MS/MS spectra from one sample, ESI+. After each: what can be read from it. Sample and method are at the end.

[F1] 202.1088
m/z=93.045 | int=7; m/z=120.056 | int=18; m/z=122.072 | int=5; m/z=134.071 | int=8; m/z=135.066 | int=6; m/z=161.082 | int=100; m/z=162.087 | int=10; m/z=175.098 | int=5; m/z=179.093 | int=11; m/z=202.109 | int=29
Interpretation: Ion formula C10H12N5+; adduct and structure open. Confidence 0.99. tR 7.1 min.
Assigned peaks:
- 93.045 = C5H5N2+
- 120.056 = C6H6N3+ (C4H6N2 lost)
- 122.072 = C6H8N3+ (C4H4N2 lost)
- 134.071 = C7H8N3+ (C3H4N2 lost)
- 135.066 = C6H7N4+ (C4H5N lost)
- 161.082 = C8H9N4+ (C2H3N lost)
- 175.098 = C9H11N4+ (HCN lost)
- 202.109 = C10H12N5+ (precursor)

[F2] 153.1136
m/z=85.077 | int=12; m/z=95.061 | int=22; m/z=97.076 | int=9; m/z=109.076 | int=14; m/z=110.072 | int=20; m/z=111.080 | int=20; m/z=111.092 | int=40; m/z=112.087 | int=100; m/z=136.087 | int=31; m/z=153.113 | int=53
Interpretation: Ion formula C7H13N4+; adduct and structure open. Confidence 1.00. tR 7.1 min.
Assigned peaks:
- 85.077 = C4H9N2+ (C3H4N2 lost)
- 95.061 = C5H7N2+ (C2H6N2 lost)
- 97.076 = C5H9N2+ (C2H4N2 lost)
- 109.076 = C6H9N2+ (CH4N2 lost)
- 110.072 = C5H8N3+ (C2H5N lost)
- 111.092 = C6H11N2+ (CH2N2 lost)
- 112.087 = C5H10N3+ (C2H3N lost)
- 136.087 = C7H10N3+ (NH3 lost)
- 153.113 = C7H13N4+ (precursor)

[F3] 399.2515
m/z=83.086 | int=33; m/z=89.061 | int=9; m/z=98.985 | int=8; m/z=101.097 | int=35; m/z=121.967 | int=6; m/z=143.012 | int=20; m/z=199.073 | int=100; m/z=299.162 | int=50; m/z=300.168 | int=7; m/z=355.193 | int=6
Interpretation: Best structure, with high confidence: Tri(butoxyethyl)phosphate, CCCCOCCOP(=O)(OCCOCCCC)OCCOCCCC (C18H39O7P, [M+H]+). Likely class: Organic phosphoric acids and derivatives. Confidence 0.93. tR 7.2 min.
Assigned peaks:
- 83.086 = C6H11+
- 89.061 = C4H9O2+
- 98.985 = H4O4P+
- 101.097 = C6H13O+
- 199.073 = C6H16O5P+
- 299.162 = C12H28O6P+
Candidates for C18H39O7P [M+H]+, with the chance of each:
- Tri(butoxyethyl)phosphate, CCCCOCCOP(=O)(OCCOCCCC)OCCOCCCC: 0.93
- not listed: 0.07

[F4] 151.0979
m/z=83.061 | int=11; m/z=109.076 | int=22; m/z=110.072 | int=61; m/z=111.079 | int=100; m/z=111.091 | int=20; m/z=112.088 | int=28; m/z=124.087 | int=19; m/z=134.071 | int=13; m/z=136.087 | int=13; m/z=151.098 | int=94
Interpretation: Ion formula C7H11N4+; adduct and structure open. Confidence 0.99. tR 7.3 min.
Assigned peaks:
- 83.061 = C4H7N2+ (C3H4N2 lost)
- 109.076 = C6H9N2+ (CH2N2 lost)
- 110.072 = C5H8N3+ (C2H3N lost)
- 111.091 = C6H11N2+ (CN2 lost)
- 112.088 = C5H10N3+ (C2HN lost)
- 124.087 = C6H10N3+ (HCN lost)
- 134.071 = C7H8N3+ (NH3 lost)
- 151.098 = C7H11N4+ (precursor)

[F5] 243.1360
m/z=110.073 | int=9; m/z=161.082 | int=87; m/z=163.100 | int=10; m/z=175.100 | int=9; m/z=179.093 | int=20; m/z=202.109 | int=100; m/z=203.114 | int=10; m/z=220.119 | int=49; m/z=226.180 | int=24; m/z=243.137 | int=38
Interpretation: Ion formula C12H15N6+; adduct and structure open. This ion alone may not settle the call. Confidence 0.96. tR 7.0 min.
Assigned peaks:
- 161.082 = C8H9N4+ (C4H6N2 lost)
- 202.109 = C10H12N5+ (C2H3N lost)
- 243.137 = C12H15N6+ (precursor)

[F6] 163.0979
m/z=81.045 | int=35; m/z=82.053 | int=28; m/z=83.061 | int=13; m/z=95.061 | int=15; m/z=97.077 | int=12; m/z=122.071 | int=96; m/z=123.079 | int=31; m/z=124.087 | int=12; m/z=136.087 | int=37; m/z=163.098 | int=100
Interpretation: Ion formula C8H11N4+; adduct and structure open. Confidence 1.00. tR 6.9 min.
Assigned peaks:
- 81.045 = C4H5N2+ (C4H6N2 lost)
- 83.061 = C4H7N2+ (C4H4N2 lost)
- 95.061 = C5H7N2+ (C3H4N2 lost)
- 97.077 = C5H9N2+ (C3H2N2 lost)
- 122.071 = C6H8N3+ (C2H3N lost)
- 123.079 = C6H9N3+•
- 124.087 = C6H10N3+ (C2HN lost)
- 136.087 = C7H10N3+ (HCN lost)
- 163.098 = C8H11N4+ (precursor)

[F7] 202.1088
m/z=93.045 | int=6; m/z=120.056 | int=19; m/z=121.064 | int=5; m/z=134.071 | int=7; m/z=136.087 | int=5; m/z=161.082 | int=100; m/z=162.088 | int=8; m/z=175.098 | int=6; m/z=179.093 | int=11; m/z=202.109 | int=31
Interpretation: Ion formula C10H12N5+; adduct and structure open. Confidence 0.99. tR 6.8 min.
Assigned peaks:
- 93.045 = C5H5N2+
- 120.056 = C6H6N3+ (C4H6N2 lost)
- 134.071 = C7H8N3+ (C3H4N2 lost)
- 136.087 = C7H10N3+ (C3H2N2 lost)
- 161.082 = C8H9N4+ (C2H3N lost)
- 175.098 = C9H11N4+ (HCN lost)
- 202.109 = C10H12N5+ (precursor)

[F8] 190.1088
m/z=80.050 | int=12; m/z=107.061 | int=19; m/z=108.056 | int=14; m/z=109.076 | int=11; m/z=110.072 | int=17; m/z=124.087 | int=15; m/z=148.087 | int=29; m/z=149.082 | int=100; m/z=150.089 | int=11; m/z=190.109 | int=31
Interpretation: Ion formula C9H12N5+; adduct and structure open. Confidence 0.97. tR 7.0 min.
Assigned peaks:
- 80.050 = C5H6N+
- 107.061 = C6H7N2+ (C3H5N3 lost)
- 108.056 = C5H6N3+ (C4H6N2 lost)
- 109.076 = C6H9N2+ (C3H3N3 lost)
- 110.072 = C5H8N3+ (C4H4N2 lost)
- 124.087 = C6H10N3+ (C3H2N2 lost)
- 148.087 = C8H10N3+ (CH2N2 lost)
- 149.082 = C7H9N4+ (C2H3N lost)
- 190.109 = C9H12N5+ (precursor)

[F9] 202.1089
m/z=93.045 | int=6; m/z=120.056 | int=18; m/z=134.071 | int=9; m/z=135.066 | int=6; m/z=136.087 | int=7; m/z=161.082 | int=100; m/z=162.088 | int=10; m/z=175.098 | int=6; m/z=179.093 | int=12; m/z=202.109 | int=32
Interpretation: Ion formula C10H12N5+; adduct and structure open. Confidence 0.99. tR 7.4 min.
Assigned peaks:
- 93.045 = C5H5N2+
- 120.056 = C6H6N3+ (C4H6N2 lost)
- 134.071 = C7H8N3+ (C3H4N2 lost)
- 135.066 = C6H7N4+ (C4H5N lost)
- 136.087 = C7H10N3+ (C3H2N2 lost)
- 161.082 = C8H9N4+ (C2H3N lost)
- 175.098 = C9H11N4+ (HCN lost)
- 202.109 = C10H12N5+ (precursor)

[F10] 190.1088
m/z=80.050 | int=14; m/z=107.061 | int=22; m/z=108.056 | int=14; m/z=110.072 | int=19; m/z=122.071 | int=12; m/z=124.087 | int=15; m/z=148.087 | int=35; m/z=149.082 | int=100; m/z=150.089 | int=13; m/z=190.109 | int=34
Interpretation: Ion formula C9H12N5+; adduct and structure open. Confidence 0.97. tR 7.4 min.
Assigned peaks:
- 80.050 = C5H6N+
- 107.061 = C6H7N2+ (C3H5N3 lost)
- 108.056 = C5H6N3+ (C4H6N2 lost)
- 110.072 = C5H8N3+ (C4H4N2 lost)
- 122.071 = C6H8N3+ (C3H4N2 lost)
- 124.087 = C6H10N3+ (C3H2N2 lost)
- 148.087 = C8H10N3+ (CH2N2 lost)
- 149.082 = C7H9N4+ (C2H3N lost)
- 190.109 = C9H12N5+ (precursor)

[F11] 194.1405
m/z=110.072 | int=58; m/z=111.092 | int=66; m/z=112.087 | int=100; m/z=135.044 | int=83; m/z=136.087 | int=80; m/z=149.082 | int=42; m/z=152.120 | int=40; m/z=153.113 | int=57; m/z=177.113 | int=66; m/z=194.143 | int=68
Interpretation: Ion formula C9H16N5+; adduct and structure open. Confidence 0.99. tR 7.2 min.
Assigned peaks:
- 110.072 = C5H8N3+ (C4H8N2 lost)
- 111.092 = C6H11N2+ (C3H5N3 lost)
- 112.087 = C5H10N3+ (C4H6N2 lost)
- 136.087 = C7H10N3+ (C2H6N2 lost)
- 149.082 = C7H9N4+ (C2H7N lost)
- 153.113 = C7H13N4+ (C2H3N lost)
- 194.143 = C9H16N5+ (precursor)

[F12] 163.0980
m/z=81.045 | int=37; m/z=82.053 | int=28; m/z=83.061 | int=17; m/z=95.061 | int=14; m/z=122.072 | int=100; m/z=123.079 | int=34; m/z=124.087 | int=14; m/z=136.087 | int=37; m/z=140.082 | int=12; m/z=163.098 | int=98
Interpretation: Ion formula C8H11N4+; adduct and structure open. Confidence 1.00. tR 7.2 min.
Assigned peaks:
- 81.045 = C4H5N2+ (C4H6N2 lost)
- 83.061 = C4H7N2+ (C4H4N2 lost)
- 95.061 = C5H7N2+ (C3H4N2 lost)
- 122.072 = C6H8N3+ (C2H3N lost)
- 123.079 = C6H9N3+•
- 124.087 = C6H10N3+ (C2HN lost)
- 136.087 = C7H10N3+ (HCN lost)
- 163.098 = C8H11N4+ (precursor)

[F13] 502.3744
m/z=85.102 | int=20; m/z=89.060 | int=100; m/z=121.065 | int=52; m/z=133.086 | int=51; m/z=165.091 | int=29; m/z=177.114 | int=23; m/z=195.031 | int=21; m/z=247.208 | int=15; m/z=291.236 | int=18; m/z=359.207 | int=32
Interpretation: Ion formula C27H52NO7+; adduct and structure open. Likely class: Benzene and substituted derivatives. Confidence 1.00. tR 6.9 min.
Assigned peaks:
- 121.065 = C8H9O+
- 165.091 = C10H13O2+
- 359.207 = C18H31O7+

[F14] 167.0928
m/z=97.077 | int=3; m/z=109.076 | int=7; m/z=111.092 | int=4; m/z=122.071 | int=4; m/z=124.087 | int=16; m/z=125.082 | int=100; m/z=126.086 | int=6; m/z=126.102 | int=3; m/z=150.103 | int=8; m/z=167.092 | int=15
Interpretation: Ion C7H11N4O+, likely [M+H]+ of C7H10N4O; structure open. Likely class: Organonitrogen compounds. Confidence 0.95. tR 7.4 min.
Assigned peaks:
- 109.076 = C6H9N2+ (CH2N2O lost)
- 124.087 = C6H10N3+ (HNCO lost)
- 125.082 = C5H9N4+ (C2H2O lost)
- 167.092 = C7H11N4O+ (precursor)
Candidates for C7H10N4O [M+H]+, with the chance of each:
- CC(=O)Nc1nc(C)nc(C)n1 (in silico): 0.06
- CC(=O)Nc1nnc(C)c(C)n1 (in silico): 0.05
- N-[6-(methylamino)pyrimidin-4-yl]acetamide, CNc1cc(NC(C)=O)ncn1: 0.04
- not listed: 0.85

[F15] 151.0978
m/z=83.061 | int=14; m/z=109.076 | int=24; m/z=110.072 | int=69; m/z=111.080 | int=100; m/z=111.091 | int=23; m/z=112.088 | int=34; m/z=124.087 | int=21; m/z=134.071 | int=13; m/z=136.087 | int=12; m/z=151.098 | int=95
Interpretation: Ion formula C7H11N4+; adduct and structure open. Confidence 0.99. tR 7.1 min.
Assigned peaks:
- 83.061 = C4H7N2+ (C3H4N2 lost)
- 109.076 = C6H9N2+ (CH2N2 lost)
- 110.072 = C5H8N3+ (C2H3N lost)
- 111.091 = C6H11N2+ (CN2 lost)
- 112.088 = C5H10N3+ (C2HN lost)
- 124.087 = C6H10N3+ (HCN lost)
- 134.071 = C7H8N3+ (NH3 lost)
- 151.098 = C7H11N4+ (precursor)

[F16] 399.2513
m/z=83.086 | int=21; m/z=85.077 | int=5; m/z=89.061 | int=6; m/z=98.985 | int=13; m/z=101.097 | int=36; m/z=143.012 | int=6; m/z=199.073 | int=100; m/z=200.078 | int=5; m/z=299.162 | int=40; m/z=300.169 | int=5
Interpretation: Best structure, with high confidence: Tri(butoxyethyl)phosphate, CCCCOCCOP(=O)(OCCOCCCC)OCCOCCCC (C18H39O7P, [M+H]+). Likely class: Organic phosphoric acids and derivatives. Confidence 0.93. tR 7.0 min.
Assigned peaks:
- 83.086 = C6H11+
- 101.097 = C6H13O+
- 199.073 = C6H16O5P+
- 299.162 = C12H28O6P+
Candidates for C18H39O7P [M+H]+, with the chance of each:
- Tri(butoxyethyl)phosphate, CCCCOCCOP(=O)(OCCOCCCC)OCCOCCCC: 0.93
- not listed: 0.07

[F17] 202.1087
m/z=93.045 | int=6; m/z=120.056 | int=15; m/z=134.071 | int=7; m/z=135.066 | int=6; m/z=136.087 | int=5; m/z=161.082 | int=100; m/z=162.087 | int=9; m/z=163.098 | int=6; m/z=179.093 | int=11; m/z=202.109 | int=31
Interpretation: Ion formula C10H12N5+; adduct and structure open. Confidence 0.99. tR 7.3 min.
Assigned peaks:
- 93.045 = C5H5N2+
- 120.056 = C6H6N3+ (C4H6N2 lost)
- 134.071 = C7H8N3+ (C3H4N2 lost)
- 135.066 = C6H7N4+ (C4H5N lost)
- 136.087 = C7H10N3+ (C3H2N2 lost)
- 161.082 = C8H9N4+ (C2H3N lost)
- 163.098 = C8H11N4+ (C2HN lost)
- 202.109 = C10H12N5+ (precursor)

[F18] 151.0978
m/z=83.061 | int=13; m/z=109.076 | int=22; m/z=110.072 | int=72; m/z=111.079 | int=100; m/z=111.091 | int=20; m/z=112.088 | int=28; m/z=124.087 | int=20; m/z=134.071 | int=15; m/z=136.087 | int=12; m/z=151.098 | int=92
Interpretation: Ion formula C7H11N4+; adduct and structure open. Confidence 0.99. tR 6.9 min.
Assigned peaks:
- 83.061 = C4H7N2+ (C3H4N2 lost)
- 109.076 = C6H9N2+ (CH2N2 lost)
- 110.072 = C5H8N3+ (C2H3N lost)
- 111.091 = C6H11N2+ (CN2 lost)
- 112.088 = C5H10N3+ (C2HN lost)
- 124.087 = C6H10N3+ (HCN lost)
- 134.071 = C7H8N3+ (NH3 lost)
- 151.098 = C7H11N4+ (precursor)

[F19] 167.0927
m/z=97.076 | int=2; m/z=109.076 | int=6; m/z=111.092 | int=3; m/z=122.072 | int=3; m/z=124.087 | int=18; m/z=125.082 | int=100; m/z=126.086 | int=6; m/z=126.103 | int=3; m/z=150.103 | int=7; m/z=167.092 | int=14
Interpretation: Ion C7H11N4O+, likely [M+H]+ of C7H10N4O; structure open. Likely class: Organonitrogen compounds. Confidence 0.95. tR 7.2 min.
Assigned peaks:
- 109.076 = C6H9N2+ (CH2N2O lost)
- 124.087 = C6H10N3+ (HNCO lost)
- 125.082 = C5H9N4+ (C2H2O lost)
- 167.092 = C7H11N4O+ (precursor)
Candidates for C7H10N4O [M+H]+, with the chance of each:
- CC(=O)Nc1nc(C)nc(C)n1 (in silico): 0.06
- CC(=O)Nc1nnc(C)c(C)n1 (in silico): 0.05
- N-[6-(methylamino)pyrimidin-4-yl]acetamide, CNc1cc(NC(C)=O)ncn1: 0.04
- not listed: 0.85

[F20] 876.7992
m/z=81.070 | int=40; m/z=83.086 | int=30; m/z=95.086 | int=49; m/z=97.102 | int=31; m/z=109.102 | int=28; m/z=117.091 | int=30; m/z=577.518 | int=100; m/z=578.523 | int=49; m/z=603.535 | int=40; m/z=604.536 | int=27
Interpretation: Level 3: TG 52:2 | C55H102O6 | [M+NH4]+. tR 6.9 min.
Assigned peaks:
- 81.070 = C6H9+
- 83.086 = C6H11+
- 95.086 = C7H11+
- 97.102 = C7H13+
- 109.102 = C8H13+
- 117.091 = C6H13O2+
- 577.518 = C37H69O4+
- 603.535 = C39H71O4+

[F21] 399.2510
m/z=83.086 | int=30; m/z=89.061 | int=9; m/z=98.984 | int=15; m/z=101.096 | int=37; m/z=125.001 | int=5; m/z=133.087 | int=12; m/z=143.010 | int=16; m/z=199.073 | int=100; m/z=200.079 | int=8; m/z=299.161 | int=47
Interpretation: C18H39O7P, [M+H]+: Tri(butoxyethyl)phosphate or an isomer (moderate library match). CCCCOCCOP(=O)(OCCOCCCC)OCCOCCCC. Belongs to Organic acids and derivatives / Organic phosphoric acids and derivatives. tR 6.9 min.
Assigned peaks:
- 83.086 = C6H11+
- 98.984 = H4O4P+
- 101.096 = C6H13O+
- 125.001 = C2H6O4P+
- 143.010 = C2H8O5P+
- 199.073 = C6H16O5P+
- 299.161 = C12H28O6P+

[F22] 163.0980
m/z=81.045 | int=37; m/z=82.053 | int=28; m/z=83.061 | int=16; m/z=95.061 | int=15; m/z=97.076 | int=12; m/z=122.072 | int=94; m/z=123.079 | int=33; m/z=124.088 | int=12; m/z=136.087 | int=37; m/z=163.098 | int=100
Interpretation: Ion formula C8H11N4+; adduct and structure open. Confidence 1.00. tR 7.5 min.
Assigned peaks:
- 81.045 = C4H5N2+ (C4H6N2 lost)
- 83.061 = C4H7N2+ (C4H4N2 lost)
- 95.061 = C5H7N2+ (C3H4N2 lost)
- 97.076 = C5H9N2+ (C3H2N2 lost)
- 122.072 = C6H8N3+ (C2H3N lost)
- 123.079 = C6H9N3+•
- 124.088 = C6H10N3+ (C2HN lost)
- 136.087 = C7H10N3+ (HCN lost)
- 163.098 = C8H11N4+ (precursor)

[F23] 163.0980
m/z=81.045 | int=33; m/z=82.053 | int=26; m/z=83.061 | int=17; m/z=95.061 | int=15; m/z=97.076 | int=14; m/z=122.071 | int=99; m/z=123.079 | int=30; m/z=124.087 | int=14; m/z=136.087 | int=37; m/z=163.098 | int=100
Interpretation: Ion formula C8H11N4+; adduct and structure open. Confidence 1.00. tR 7.4 min.
Assigned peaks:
- 81.045 = C4H5N2+ (C4H6N2 lost)
- 83.061 = C4H7N2+ (C4H4N2 lost)
- 95.061 = C5H7N2+ (C3H4N2 lost)
- 97.076 = C5H9N2+ (C3H2N2 lost)
- 122.071 = C6H8N3+ (C2H3N lost)
- 123.079 = C6H9N3+•
- 124.087 = C6H10N3+ (C2HN lost)
- 136.087 = C7H10N3+ (HCN lost)
- 163.098 = C8H11N4+ (precursor)

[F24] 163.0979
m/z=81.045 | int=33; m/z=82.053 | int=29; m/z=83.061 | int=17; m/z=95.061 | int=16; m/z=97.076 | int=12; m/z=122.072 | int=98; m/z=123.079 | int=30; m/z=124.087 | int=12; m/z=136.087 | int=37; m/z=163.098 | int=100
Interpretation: Ion formula C8H11N4+; adduct and structure open. Confidence 1.00. tR 7.3 min.
Assigned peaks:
- 81.045 = C4H5N2+ (C4H6N2 lost)
- 83.061 = C4H7N2+ (C4H4N2 lost)
- 95.061 = C5H7N2+ (C3H4N2 lost)
- 97.076 = C5H9N2+ (C3H2N2 lost)
- 122.072 = C6H8N3+ (C2H3N lost)
- 123.079 = C6H9N3+•
- 124.087 = C6H10N3+ (C2HN lost)
- 136.087 = C7H10N3+ (HCN lost)
- 163.098 = C8H11N4+ (precursor)

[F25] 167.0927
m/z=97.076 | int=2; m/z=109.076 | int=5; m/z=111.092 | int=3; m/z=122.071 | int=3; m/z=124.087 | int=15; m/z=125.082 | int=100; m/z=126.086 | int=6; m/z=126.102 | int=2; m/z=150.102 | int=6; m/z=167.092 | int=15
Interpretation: Ion C7H11N4O+, likely [M+H]+ of C7H10N4O; structure open. Likely class: Organonitrogen compounds. Confidence 0.95. tR 7.1 min.
Assigned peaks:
- 109.076 = C6H9N2+ (CH2N2O lost)
- 124.087 = C6H10N3+ (HNCO lost)
- 125.082 = C5H9N4+ (C2H2O lost)
- 167.092 = C7H11N4O+ (precursor)
Candidates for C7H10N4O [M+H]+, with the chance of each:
- CC(=O)Nc1nc(C)nc(C)n1 (in silico): 0.06
- CC(=O)Nc1nnc(C)c(C)n1 (in silico): 0.05
- N-[6-(methylamino)pyrimidin-4-yl]acetamide, CNc1cc(NC(C)=O)ncn1: 0.04
- not listed: 0.85

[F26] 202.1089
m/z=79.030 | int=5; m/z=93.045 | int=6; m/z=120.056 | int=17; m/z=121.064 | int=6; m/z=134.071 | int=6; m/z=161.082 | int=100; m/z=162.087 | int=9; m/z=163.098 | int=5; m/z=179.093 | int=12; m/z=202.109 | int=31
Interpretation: Ion formula C10H12N5+; adduct and structure open. Confidence 0.99. tR 7.2 min.
Assigned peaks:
- 79.030 = C4H3N2+
- 93.045 = C5H5N2+
- 120.056 = C6H6N3+ (C4H6N2 lost)
- 134.071 = C7H8N3+ (C3H4N2 lost)
- 161.082 = C8H9N4+ (C2H3N lost)
- 163.098 = C8H11N4+ (C2HN lost)
- 202.109 = C10H12N5+ (precursor)

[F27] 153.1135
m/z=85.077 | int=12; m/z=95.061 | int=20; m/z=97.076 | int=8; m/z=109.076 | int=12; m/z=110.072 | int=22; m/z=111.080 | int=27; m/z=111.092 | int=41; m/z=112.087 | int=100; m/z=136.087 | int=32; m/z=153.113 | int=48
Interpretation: Ion formula C7H13N4+; adduct and structure open. Confidence 1.00. tR 6.9 min.
Assigned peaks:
- 85.077 = C4H9N2+ (C3H4N2 lost)
- 95.061 = C5H7N2+ (C2H6N2 lost)
- 97.076 = C5H9N2+ (C2H4N2 lost)
- 109.076 = C6H9N2+ (CH4N2 lost)
- 110.072 = C5H8N3+ (C2H5N lost)
- 111.092 = C6H11N2+ (CH2N2 lost)
- 112.087 = C5H10N3+ (C2H3N lost)
- 136.087 = C7H10N3+ (NH3 lost)
- 153.113 = C7H13N4+ (precursor)

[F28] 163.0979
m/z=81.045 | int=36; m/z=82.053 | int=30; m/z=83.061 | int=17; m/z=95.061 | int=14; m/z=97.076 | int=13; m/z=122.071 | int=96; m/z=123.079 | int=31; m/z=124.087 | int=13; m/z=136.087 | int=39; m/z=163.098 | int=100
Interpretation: Ion formula C8H11N4+; adduct and structure open. Confidence 1.00. tR 7.1 min.
Assigned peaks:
- 81.045 = C4H5N2+ (C4H6N2 lost)
- 83.061 = C4H7N2+ (C4H4N2 lost)
- 95.061 = C5H7N2+ (C3H4N2 lost)
- 97.076 = C5H9N2+ (C3H2N2 lost)
- 122.071 = C6H8N3+ (C2H3N lost)
- 123.079 = C6H9N3+•
- 124.087 = C6H10N3+ (C2HN lost)
- 136.087 = C7H10N3+ (HCN lost)
- 163.098 = C8H11N4+ (precursor)

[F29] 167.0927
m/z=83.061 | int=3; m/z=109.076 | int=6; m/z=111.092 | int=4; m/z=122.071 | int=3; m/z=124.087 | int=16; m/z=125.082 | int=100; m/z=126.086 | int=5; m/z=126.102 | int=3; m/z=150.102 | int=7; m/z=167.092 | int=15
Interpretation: Ion C7H11N4O+, likely [M+H]+ of C7H10N4O; structure open. Likely class: Organonitrogen compounds. Confidence 0.95. tR 7.3 min.
Assigned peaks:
- 109.076 = C6H9N2+ (CH2N2O lost)
- 124.087 = C6H10N3+ (HNCO lost)
- 125.082 = C5H9N4+ (C2H2O lost)
- 167.092 = C7H11N4O+ (precursor)
Candidates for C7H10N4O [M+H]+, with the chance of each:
- CC(=O)Nc1nc(C)nc(C)n1 (in silico): 0.06
- CC(=O)Nc1nnc(C)c(C)n1 (in silico): 0.05
- N-[6-(methylamino)pyrimidin-4-yl]acetamide, CNc1cc(NC(C)=O)ncn1: 0.04
- not listed: 0.85

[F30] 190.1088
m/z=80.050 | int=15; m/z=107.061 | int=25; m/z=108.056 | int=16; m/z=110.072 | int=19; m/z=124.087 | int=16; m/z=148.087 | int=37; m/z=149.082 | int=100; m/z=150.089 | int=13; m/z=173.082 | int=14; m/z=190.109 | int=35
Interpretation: Ion formula C9H12N5+; adduct and structure open. Confidence 0.97. tR 7.3 min.
Assigned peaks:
- 80.050 = C5H6N+
- 107.061 = C6H7N2+ (C3H5N3 lost)
- 108.056 = C5H6N3+ (C4H6N2 lost)
- 110.072 = C5H8N3+ (C4H4N2 lost)
- 124.087 = C6H10N3+ (C3H2N2 lost)
- 148.087 = C8H10N3+ (CH2N2 lost)
- 149.082 = C7H9N4+ (C2H3N lost)
- 173.082 = C9H9N4+ (NH3 lost)
- 190.109 = C9H12N5+ (precursor)

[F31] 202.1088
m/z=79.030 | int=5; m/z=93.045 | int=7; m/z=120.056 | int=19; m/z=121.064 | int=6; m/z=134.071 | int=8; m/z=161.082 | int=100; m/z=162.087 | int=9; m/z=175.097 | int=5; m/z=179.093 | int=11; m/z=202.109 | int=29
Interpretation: Ion formula C10H12N5+; adduct and structure open. Confidence 0.99. tR 6.9 min.
Assigned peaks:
- 79.030 = C4H3N2+
- 93.045 = C5H5N2+
- 120.056 = C6H6N3+ (C4H6N2 lost)
- 134.071 = C7H8N3+ (C3H4N2 lost)
- 161.082 = C8H9N4+ (C2H3N lost)
- 175.097 = C9H11N4+ (HCN lost)
- 202.109 = C10H12N5+ (precursor)

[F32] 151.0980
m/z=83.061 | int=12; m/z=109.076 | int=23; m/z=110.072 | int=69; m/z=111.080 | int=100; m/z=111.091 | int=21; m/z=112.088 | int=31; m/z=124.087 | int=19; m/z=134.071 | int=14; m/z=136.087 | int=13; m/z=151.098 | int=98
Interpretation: Ion formula C7H11N4+; adduct and structure open. Confidence 0.99. tR 7.4 min.
Assigned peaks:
- 83.061 = C4H7N2+ (C3H4N2 lost)
- 109.076 = C6H9N2+ (CH2N2 lost)
- 110.072 = C5H8N3+ (C2H3N lost)
- 111.091 = C6H11N2+ (CN2 lost)
- 112.088 = C5H10N3+ (C2HN lost)
- 124.087 = C6H10N3+ (HCN lost)
- 134.071 = C7H8N3+ (NH3 lost)
- 151.098 = C7H11N4+ (precursor)

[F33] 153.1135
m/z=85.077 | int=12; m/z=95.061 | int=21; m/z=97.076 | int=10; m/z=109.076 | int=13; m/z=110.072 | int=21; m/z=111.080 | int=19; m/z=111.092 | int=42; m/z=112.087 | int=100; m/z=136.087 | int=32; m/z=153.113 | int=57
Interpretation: Ion formula C7H13N4+; adduct and structure open. Confidence 1.00. tR 7.3 min.
Assigned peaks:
- 85.077 = C4H9N2+ (C3H4N2 lost)
- 95.061 = C5H7N2+ (C2H6N2 lost)
- 97.076 = C5H9N2+ (C2H4N2 lost)
- 109.076 = C6H9N2+ (CH4N2 lost)
- 110.072 = C5H8N3+ (C2H5N lost)
- 111.092 = C6H11N2+ (CH2N2 lost)
- 112.087 = C5H10N3+ (C2H3N lost)
- 136.087 = C7H10N3+ (NH3 lost)
- 153.113 = C7H13N4+ (precursor)

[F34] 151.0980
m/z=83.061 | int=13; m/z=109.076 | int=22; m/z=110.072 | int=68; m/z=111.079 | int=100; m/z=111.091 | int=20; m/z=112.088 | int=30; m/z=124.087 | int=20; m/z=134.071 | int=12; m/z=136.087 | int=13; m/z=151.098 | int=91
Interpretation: Ion formula C7H11N4+; adduct and structure open. Confidence 0.99. tR 7.2 min.
Assigned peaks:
- 83.061 = C4H7N2+ (C3H4N2 lost)
- 109.076 = C6H9N2+ (CH2N2 lost)
- 110.072 = C5H8N3+ (C2H3N lost)
- 111.091 = C6H11N2+ (CN2 lost)
- 112.088 = C5H10N3+ (C2HN lost)
- 124.087 = C6H10N3+ (HCN lost)
- 134.071 = C7H8N3+ (NH3 lost)
- 151.098 = C7H11N4+ (precursor)

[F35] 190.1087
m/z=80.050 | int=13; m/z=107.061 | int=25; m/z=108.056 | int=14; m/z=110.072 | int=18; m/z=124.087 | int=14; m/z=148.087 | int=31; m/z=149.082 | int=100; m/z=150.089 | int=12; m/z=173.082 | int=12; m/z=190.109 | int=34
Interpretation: Ion formula C9H12N5+; adduct and structure open. Confidence 0.97. tR 7.2 min.
Assigned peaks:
- 80.050 = C5H6N+
- 107.061 = C6H7N2+ (C3H5N3 lost)
- 108.056 = C5H6N3+ (C4H6N2 lost)
- 110.072 = C5H8N3+ (C4H4N2 lost)
- 124.087 = C6H10N3+ (C3H2N2 lost)
- 148.087 = C8H10N3+ (CH2N2 lost)
- 149.082 = C7H9N4+ (C2H3N lost)
- 173.082 = C9H9N4+ (NH3 lost)
- 190.109 = C9H12N5+ (precursor)

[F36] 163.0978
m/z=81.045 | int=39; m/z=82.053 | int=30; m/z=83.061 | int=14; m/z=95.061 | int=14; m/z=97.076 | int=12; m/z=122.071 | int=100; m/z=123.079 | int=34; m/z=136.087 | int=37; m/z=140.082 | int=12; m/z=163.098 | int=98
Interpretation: Ion formula C8H11N4+; adduct and structure open. Confidence 1.00. tR 7.0 min.
Assigned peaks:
- 81.045 = C4H5N2+ (C4H6N2 lost)
- 83.061 = C4H7N2+ (C4H4N2 lost)
- 95.061 = C5H7N2+ (C3H4N2 lost)
- 97.076 = C5H9N2+ (C3H2N2 lost)
- 122.071 = C6H8N3+ (C2H3N lost)
- 123.079 = C6H9N3+•
- 136.087 = C7H10N3+ (HCN lost)
- 163.098 = C8H11N4+ (precursor)

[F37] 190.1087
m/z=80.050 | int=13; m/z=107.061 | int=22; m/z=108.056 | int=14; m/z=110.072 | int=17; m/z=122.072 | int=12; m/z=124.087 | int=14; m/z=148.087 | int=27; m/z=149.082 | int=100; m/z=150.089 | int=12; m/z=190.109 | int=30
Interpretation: Ion formula C9H12N5+; adduct and structure open. Confidence 0.97. tR 7.1 min.
Assigned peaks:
- 80.050 = C5H6N+
- 107.061 = C6H7N2+ (C3H5N3 lost)
- 108.056 = C5H6N3+ (C4H6N2 lost)
- 110.072 = C5H8N3+ (C4H4N2 lost)
- 122.072 = C6H8N3+ (C3H4N2 lost)
- 124.087 = C6H10N3+ (C3H2N2 lost)
- 148.087 = C8H10N3+ (CH2N2 lost)
- 149.082 = C7H9N4+ (C2H3N lost)
- 190.109 = C9H12N5+ (precursor)

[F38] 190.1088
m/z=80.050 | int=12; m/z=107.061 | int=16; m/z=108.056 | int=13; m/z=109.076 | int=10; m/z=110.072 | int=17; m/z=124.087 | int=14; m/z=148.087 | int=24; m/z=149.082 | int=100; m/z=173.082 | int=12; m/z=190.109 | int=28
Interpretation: Ion formula C9H12N5+; adduct and structure open. Confidence 0.97. tR 6.9 min.
Assigned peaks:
- 80.050 = C5H6N+
- 107.061 = C6H7N2+ (C3H5N3 lost)
- 108.056 = C5H6N3+ (C4H6N2 lost)
- 109.076 = C6H9N2+ (C3H3N3 lost)
- 110.072 = C5H8N3+ (C4H4N2 lost)
- 124.087 = C6H10N3+ (C3H2N2 lost)
- 148.087 = C8H10N3+ (CH2N2 lost)
- 149.082 = C7H9N4+ (C2H3N lost)
- 173.082 = C9H9N4+ (NH3 lost)
- 190.109 = C9H12N5+ (precursor)

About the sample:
Listed for the study as a whole: Homo sapiens, environmental samples
Mass spectrometer: Orbitrap (Q-Exactive)
Preparation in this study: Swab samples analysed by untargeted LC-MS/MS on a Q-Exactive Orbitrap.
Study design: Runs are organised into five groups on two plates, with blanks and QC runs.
Material: swab
Repository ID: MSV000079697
